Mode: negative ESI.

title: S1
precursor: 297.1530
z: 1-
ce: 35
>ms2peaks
56.0188  31,
57.0342  39,
59.0135  65 <C2H3O2->,
68.9955  60,
78.9588  65,
92.9681  34,
112.9852  39,
155.1932  35,
156.1776  31,
171.1008  38,
183.0114  999 <C8H7O3S->,
184.0190  181 <C8H8O3S-•>,
238.8873  34,
297.1520  797 <precursor>
END
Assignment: Likely formula C16H26O3S ([M-H]-, ion C16H25O3S-). Likely class: Benzene and substituted derivatives. Confidence 0.97. Retention time: 817 s.

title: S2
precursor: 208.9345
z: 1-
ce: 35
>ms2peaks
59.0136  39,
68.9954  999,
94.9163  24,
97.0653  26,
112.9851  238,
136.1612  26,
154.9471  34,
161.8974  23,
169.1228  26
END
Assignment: No annotation. Retention time: 819 s.

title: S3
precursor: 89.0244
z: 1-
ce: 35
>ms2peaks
41.0028  260 <C2HO- (loss of CH4O2)>,
43.0185  999 <C2H3O- (loss of CH2O2)>,
71.0134  28,
89.0239  521 <precursor>
END
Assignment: Composition C3H5O3-; not identified further. Confidence 1.00. Retention time: 820 s.

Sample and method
Source: Homo sapiens
MS platform: Thermo Orbitrap Fusion Lumos Tribrid
Preparation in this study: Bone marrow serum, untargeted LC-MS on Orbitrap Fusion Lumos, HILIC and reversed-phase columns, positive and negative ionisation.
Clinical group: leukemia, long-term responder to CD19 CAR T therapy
Material: bone marrow serum
Method: HILIC negative
Treatment: CD19 CAR T cell therapy
Time: day 28 after CAR T infusion
Data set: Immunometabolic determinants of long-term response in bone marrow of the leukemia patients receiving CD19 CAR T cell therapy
